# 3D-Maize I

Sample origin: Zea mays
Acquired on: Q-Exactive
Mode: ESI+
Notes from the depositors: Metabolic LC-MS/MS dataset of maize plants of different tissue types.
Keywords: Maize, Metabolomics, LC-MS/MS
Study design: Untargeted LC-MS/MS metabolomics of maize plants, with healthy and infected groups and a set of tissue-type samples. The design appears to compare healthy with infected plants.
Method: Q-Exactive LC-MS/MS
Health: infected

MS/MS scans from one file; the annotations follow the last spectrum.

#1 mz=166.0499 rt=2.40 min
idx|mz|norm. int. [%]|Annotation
1|95.050|12.6|C6H7O+ loss of C2HNO2
2|96.053|1.0|
3|107.037|0.6|
4|110.060|5.8|C6H8NO+ loss of C2O2
5|122.060|12.1|C7H8NO+ loss of CO2
6|123.044|14.2|C7H7O2+ loss of HNCO
7|124.047|1.4|
8|138.055|3.2|C7H8NO2+ loss of CO
9|141.055|2.7|
10|151.026|2.9|C7H5NO3+•
11|166.050|100.0|precursor
#2 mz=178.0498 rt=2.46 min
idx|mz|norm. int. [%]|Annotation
1|95.050|8.0|C6H7O+ loss of C3HNO2
2|122.060|10.0|C7H8NO+ loss of C2O2
3|135.032|8.0|
4|141.055|3.1|
5|145.028|6.6|
6|150.055|100.0|C8H8NO2+ loss of CO
7|151.058|9.4|
8|152.107|6.2|
9|165.042|8.7|
10|178.050|34.2|precursor
#3 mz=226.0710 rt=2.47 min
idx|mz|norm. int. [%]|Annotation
1|95.050|12.4|C6H7O+
2|110.060|12.8|C6H8NO+
3|122.060|8.8|C7H8NO+
4|123.044|10.4|C7H7O2+
5|138.055|8.6|C7H8NO2+ loss of C3H4O3
6|151.026|4.7|
7|166.050|100.0|C8H8NO3+ loss of C2H4O2
8|167.053|10.6|
#4 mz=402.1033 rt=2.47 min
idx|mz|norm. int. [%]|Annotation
1|95.050|3.8|
2|109.029|2.5|
3|110.060|8.5|C6H8NO+
4|123.044|2.2|
5|127.039|2.6|
6|138.055|2.8|
7|166.050|35.5|C8H8NO3+
8|167.053|3.7|
9|194.045|100.0|C9H8NO4+
10|195.048|12.4|
11|212.055|4.2|C9H10NO5+
#5 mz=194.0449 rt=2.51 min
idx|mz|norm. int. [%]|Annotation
1|95.037|3.8|
2|95.050|18.5|C6H7O+ loss of C3HNO3
3|107.037|2.5|
4|110.060|43.4|C6H8NO+ loss of C3O3
5|111.064|3.0|
6|122.060|7.2|C7H8NO+ loss of C2O3
7|123.044|5.8|C7H7O2+ loss of C2HNO2
8|135.044|2.5|
9|137.047|3.8|
10|138.055|6.6|C7H8NO2+ loss of C2O2
11|145.028|12.9|
12|149.047|12.4|C8H7NO2+•
13|150.055|6.0|C8H8NO2+ loss of CO2
14|151.026|6.6|
15|161.060|2.2|
16|166.050|100.0|C8H8NO3+ loss of CO
17|167.053|10.9|
18|177.055|19.1|
19|178.049|7.6|
20|194.045|70.0|precursor
#6 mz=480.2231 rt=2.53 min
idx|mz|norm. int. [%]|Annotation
1|93.034|10.1|C6H5O+
2|106.042|7.2|
3|121.065|13.0|C8H9O+
4|125.060|7.0|C7H9O2+
5|149.060|36.1|C9H9O2+
6|150.063|4.1|
7|151.039|2.7|
8|151.076|2.3|
9|153.091|12.1|C9H13O2+
10|163.039|2.1|
11|167.071|2.1|
12|177.055|32.0|C10H9O3+
13|178.058|4.0|
14|181.086|27.2|C10H13O3+
15|182.090|3.5|
16|191.070|2.2|
17|209.081|100.0|C11H13O4+
18|210.085|15.9|
#7 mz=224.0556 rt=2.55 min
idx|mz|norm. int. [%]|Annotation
1|95.050|10.6|C6H7O+
2|110.060|10.6|C6H8NO+
3|119.049|5.2|C8H7O+
4|122.060|8.1|C7H8NO+
5|123.044|13.4|C7H7O2+
6|137.047|14.2|C7H7NO2+•
7|138.055|8.5|C7H8NO2+ loss of C3H2O3
8|147.044|6.5|C9H7O2+ loss of CH3NO3
9|151.026|4.7|
10|153.055|4.2|C8H9O3+ loss of C2HNO2
11|165.042|5.5|
12|166.014|5.0|C7H4NO4+ loss of C3H6O
13|166.050|100.0|C8H8NO3+ loss of C2H2O2
14|175.039|15.5|
15|179.058|12.3|C9H9NO3+•
16|180.029|4.2|C8H6NO4+ loss of C2H4O
17|181.037|6.2|
18|196.060|37.3|C9H10NO4+ loss of CO
19|197.064|4.4|
20|207.065|19.5|
21|208.060|5.1|
22|224.055|31.7|precursor
#8 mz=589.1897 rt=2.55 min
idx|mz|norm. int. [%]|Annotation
1|82.955|0.5|
2|85.029|1.1|C4H5O2+
3|95.012|0.9|
4|113.022|0.6|C3H6NaO3+
5|127.040|1.1|C6H7O3+
6|145.051|0.7|
7|161.062|0.8|
8|163.062|0.6|
9|167.033|1.2|C6H8NaO4+
10|167.071|0.6|C9H11O3+
11|177.056|0.9|C10H9O3+
12|185.043|3.9|C6H10NaO5+
13|194.048|0.5|
14|201.037|4.4|C6H10NaO6+
15|205.047|6.7|C9H10NaO4+
16|232.073|2.7|C13H12O4+•
17|250.081|5.6|C11H15NaO5+•
18|251.089|6.0|C11H16NaO5+
19|361.091|5.7|C16H18NaO8+
20|379.106|1.1|
21|545.210|2.4|
22|589.189|100.0|precursor
#9 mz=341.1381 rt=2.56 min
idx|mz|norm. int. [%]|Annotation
1|105.071|4.2|C8H9+
2|133.066|4.8|
3|137.060|100.0|C8H9O2+
4|138.063|8.4|
5|159.083|4.0|
6|161.060|14.2|C10H9O2+
7|175.075|31.7|C11H11O2+
8|176.081|5.0|
9|177.057|4.3|
10|181.049|6.5|C9H9O4+
11|187.075|17.7|C12H11O2+
12|199.079|7.0|
13|219.081|11.0|C16H11O+
14|247.075|8.2|C17H11O2+ loss of C3H10O3
15|251.106|24.5|
16|252.114|5.4|
17|279.101|17.0|
18|280.111|4.3|
19|291.107|6.0|
20|292.113|4.3|
21|311.128|13.3|C19H19O4+ loss of CH2O
22|312.137|4.3|
#10 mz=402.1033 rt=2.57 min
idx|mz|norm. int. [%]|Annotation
1|85.029|2.1|
2|95.050|4.1|C6H7O+
3|109.029|2.5|
4|110.060|7.9|C6H8NO+
5|123.044|2.4|
6|127.041|2.9|
7|138.055|2.5|
8|166.050|35.3|C8H8NO3+
9|167.056|3.8|
10|177.055|4.8|C10H9O3+
11|194.045|100.0|C9H8NO4+
12|195.049|12.5|
13|196.061|5.9|C9H10NO4+
14|201.055|4.1|C12H9O3+
15|212.055|4.1|C9H10NO5+
16|224.059|6.6|
#11 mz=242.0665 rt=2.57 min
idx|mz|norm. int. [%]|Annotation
1|110.037|7.5|
2|123.045|9.8|C7H7O2+
3|125.060|9.3|C7H9O2+
4|136.039|9.0|C7H6NO2+
5|137.047|38.5|C7H7NO2+•
6|152.072|3.8|
7|153.044|7.3|
8|153.057|17.5|
9|164.036|6.6|
10|165.042|5.9|
11|166.014|12.0|C7H4NO4+ loss of C3H8O2
12|168.068|4.5|
13|179.058|15.6|C9H9NO3+•
14|180.032|4.7|
15|181.037|41.0|C8H7NO4+•
16|182.042|5.5|
17|196.060|86.0|C9H10NO4+ loss of CH2O2
18|197.064|10.6|
19|198.010|4.6|
20|224.023|3.8|
21|224.056|100.0|C10H10NO5+ loss of H2O
22|225.063|14.1|
#12 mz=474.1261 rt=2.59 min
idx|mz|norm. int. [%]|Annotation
1|81.035|3.2|
2|85.029|7.9|C4H5O2+
3|87.046|3.3|
4|95.050|5.1|C6H7O+
5|97.029|4.4|C5H5O2+
6|107.051|3.1|
7|109.030|4.9|
8|110.062|2.8|
9|120.046|3.5|
10|122.062|3.3|
11|123.044|5.0|C7H7O2+
12|127.039|8.1|C6H7O3+
13|137.062|4.5|
14|138.057|3.8|
15|149.047|4.5|
16|165.044|3.6|
17|166.050|100.0|C8H8NO3+
18|167.054|9.7|
19|177.057|3.0|
20|194.045|12.4|C9H8NO4+
21|195.054|3.9|
22|208.064|11.5|
#13 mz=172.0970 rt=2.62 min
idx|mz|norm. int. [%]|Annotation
1|83.050|2.3|
2|86.061|3.3|
3|87.045|100.0|C4H7O2+ loss of C4H7NO
4|88.048|4.8|
5|89.071|4.2|
6|100.112|6.2|C6H14N+ loss of C2O3
7|101.060|3.4|
8|111.044|7.1|C6H7O2+ loss of C2H7NO
9|128.144|4.0|
10|128.951|5.2|
11|129.055|2.8|
12|146.961|4.7|
13|148.978|2.6|
14|150.018|2.3|
15|150.031|3.0|
16|155.070|6.2|C8H11O3+ loss of NH3
17|165.042|16.4|
18|172.097|24.0|precursor
#14 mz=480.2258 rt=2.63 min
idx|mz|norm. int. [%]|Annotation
1|93.034|11.1|C6H5O+
2|106.043|6.1|
3|121.065|13.6|C8H9O+
4|124.041|3.3|
5|125.061|7.4|
6|149.060|36.9|C9H9O2+
7|150.065|4.8|
8|153.091|14.0|C9H13O2+
9|166.052|2.0|
10|167.072|5.9|
11|168.104|3.6|
12|177.055|32.9|C10H9O3+
13|178.059|2.8|
14|181.086|27.5|C10H13O3+
15|182.092|5.2|
16|194.047|3.9|
17|196.100|5.7|
18|209.081|100.0|C11H13O4+
19|210.088|15.6|
20|319.157|4.2|
#15 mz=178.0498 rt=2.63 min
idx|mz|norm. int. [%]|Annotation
1|91.055|2.7|
2|95.050|8.0|C6H7O+ loss of C3HNO2
3|117.034|2.7|
4|119.049|6.3|C8H7O+ loss of CHNO2
5|122.060|10.1|C7H8NO+ loss of C2O2
6|133.101|3.1|
7|135.032|8.5|
8|141.054|3.3|
9|145.028|9.9|
10|146.032|2.3|
11|147.044|4.0|
12|150.055|100.0|C8H8NO2+ loss of CO
13|151.059|10.2|
14|152.107|11.2|
15|161.060|4.9|
16|165.042|7.1|
17|178.050|33.3|precursor
#16 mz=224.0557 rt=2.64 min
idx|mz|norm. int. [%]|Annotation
1|95.050|11.3|C6H7O+
2|110.037|4.6|
3|110.060|12.5|C6H8NO+
4|122.060|8.4|C7H8NO+
5|123.044|13.2|C7H7O2+
6|125.060|5.1|C7H9O2+ loss of C3HNO3
7|136.039|4.0|
8|137.047|22.3|C7H7NO2+•
9|138.055|12.1|C7H8NO2+ loss of C3H2O3
10|151.026|4.5|
11|153.055|5.3|C8H9O3+ loss of C2HNO2
12|165.042|6.8|
13|166.013|5.5|C7H4NO4+ loss of C3H6O
14|166.050|100.0|C8H8NO3+ loss of C2H2O2
15|175.039|4.0|
16|179.058|13.2|C9H9NO3+•
17|180.030|3.8|
18|181.037|10.2|C8H7NO4+•
19|196.060|77.5|C9H10NO4+ loss of CO
20|197.064|8.6|
21|208.060|6.3|
22|224.055|37.1|precursor
#17 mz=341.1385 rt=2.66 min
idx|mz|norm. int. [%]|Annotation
1|133.065|6.2|C9H9O+
2|137.060|100.0|C8H9O2+
3|138.063|10.8|
4|161.060|17.6|C10H9O2+
5|167.070|5.7|C9H11O3+
6|175.075|31.5|C11H11O2+
7|181.050|6.1|C9H9O4+
8|187.075|20.9|C12H11O2+
9|191.086|5.3|C15H11+
10|199.075|10.3|C13H11O2+
11|219.081|11.2|C16H11O+
12|231.081|5.0|C17H11O+
13|247.075|7.8|C17H11O2+ loss of C3H10O3
14|251.107|26.6|C17H15O2+ loss of C3H6O3
15|252.110|7.7|
16|279.101|18.6|C18H15O3+ loss of C2H6O2
17|280.111|6.6|
18|281.116|8.6|
19|291.101|7.2|
20|309.112|5.4|C19H17O4+ loss of CH4O
21|311.128|16.5|C19H19O4+ loss of CH2O
22|312.131|4.9|
#18 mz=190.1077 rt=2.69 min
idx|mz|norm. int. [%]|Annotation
1|86.062|2.5|
2|87.045|100.0|C4H7O2+
3|88.049|4.2|
4|88.076|5.7|C4H10NO+
5|101.061|3.0|
6|105.963|5.8|
7|116.968|2.5|
8|130.086|75.1|C6H12NO2+ loss of C2H4O2
9|131.091|6.3|
10|133.101|12.2|
11|137.098|2.2|
12|139.983|5.0|
13|145.103|4.0|
14|147.037|2.1|
15|148.099|3.3|
16|149.135|2.0|
17|163.077|3.0|
18|167.977|7.1|
19|190.108|9.7|precursor
#19 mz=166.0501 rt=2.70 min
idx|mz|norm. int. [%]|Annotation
1|84.960|9.9|
2|95.050|9.0|C6H7O+ loss of C2HNO2
3|96.054|0.7|
4|102.971|2.5|
5|107.086|0.6|
6|110.060|5.0|C6H8NO+ loss of C2O2
7|120.981|1.5|
8|121.101|0.6|
9|122.060|8.1|C7H8NO+ loss of CO2
10|123.044|10.5|C7H7O2+ loss of HNCO
11|123.065|0.8|
12|124.049|1.2|
13|138.055|3.1|C7H8NO2+ loss of CO
14|141.055|1.9|
15|143.999|0.8|
16|151.026|2.3|C7H5NO3+•
17|166.050|100.0|precursor
#20 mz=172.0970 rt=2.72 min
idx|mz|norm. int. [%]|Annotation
1|83.050|3.5|
2|83.086|2.3|
3|86.061|3.2|
4|87.045|100.0|C4H7O2+ loss of C4H7NO
5|88.048|4.8|
6|89.071|4.1|
7|100.113|6.8|C6H14N+ loss of C2O3
8|101.060|3.4|
9|111.044|6.3|C6H7O2+ loss of C2H7NO
10|128.144|5.1|
11|129.055|4.6|C6H9O3+ loss of C2H5N
12|148.977|3.7|
13|150.014|2.1|
14|155.070|6.7|C8H11O3+ loss of NH3
15|172.097|23.2|precursor

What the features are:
1 (166.0499): Level 3: C8H7NO3 | [M+H]+ | Coixol or isomer | COc1ccc2[nH]c(=O)oc2c1. (Organoheterocyclic compounds / Benzoxazoles)
2 (178.0498): Ion C9H8NO3+, likely [M+H]+ of C9H7NO3; structure open. Estimated probability 0.82.
Chance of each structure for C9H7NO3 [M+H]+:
  5-Methoxyisatin, COc1ccc2c(c1)C(=O)C(=O)N2: 18%
  other: 82%
3 (226.0710): Ion formula C10H12NO5+; adduct and structure open. Estimated probability 1.00.
4 (402.1033): Ion C16H20NO11+, likely [M+H]+ of C16H19NO11; structure open.
5 (194.0449): Ion formula C9H8NO4+; adduct and structure open.
6 (480.2231): Ion C24H34NO9+, likely [M+NH4]+ of C24H30O9; structure open. Estimated probability 0.96.
7 (224.0556): Ion formula C10H10NO5+; adduct and structure open.
8 (589.1897): Ion C27H34NaO13+, likely [M+Na]+ of C27H34O13; structure open.
9 (341.1381): Ion formula C20H21O5+; adduct and structure open. Estimated probability 1.00.
10 (402.1033): Ion C16H20NO11+, likely [M+H]+ of C16H19NO11; structure open. Estimated probability 0.99.
11 (242.0665): Ion C10H12NO6+, likely [M+H]+ of C10H11NO6; structure open. Estimated probability 0.99.
Chance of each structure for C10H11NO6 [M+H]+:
  2,4-Dihydroxy-7,8-dimethoxy-2H-1,4-benzoxazin-3(4H)-one, COc1ccc2c(c1OC)OC(O)C(=O)N2O: 15%
  2,4-Dihydroxy-6,7-dimethoxy-2H-1,4-benzoxazin-3(4H)-one, COc1cc2c(cc1OC)N(O)C(=O)C(O)O2: 8%
  COc1cc(CC(=O)O)c([N+](=O)[O-])cc1OC: 4%
  other: 73%
12 (474.1261): Ion formula C19H24NO13+; adduct and structure open. Class: Organooxygen compounds.
13 (172.0970): Ion formula C8H14NO3+; adduct and structure open. Estimated probability 0.99.
14 (480.2258): Ion C24H34NO9+, likely [M+NH4]+ of C24H30O9; structure open. Estimated probability 0.95.
15 (178.0498): Ion formula C9H8NO3+; adduct and structure open. Estimated probability 1.00.
16 (224.0557): Ion formula C10H10NO5+; adduct and structure open. Estimated probability 0.99.
17 (341.1385): Ion formula C20H21O5+; adduct and structure open.
18 (190.1077): Ion formula C8H16NO4+; adduct and structure open. Class: Carboxylic acids and derivatives.
19 (166.0501): Ion formula C8H8NO3+; adduct and structure open. Class: Benzoxazoles. Possibly formed in the source.
20 (172.0970): Ion formula C8H14NO3+; adduct and structure open. Estimated probability 0.99.
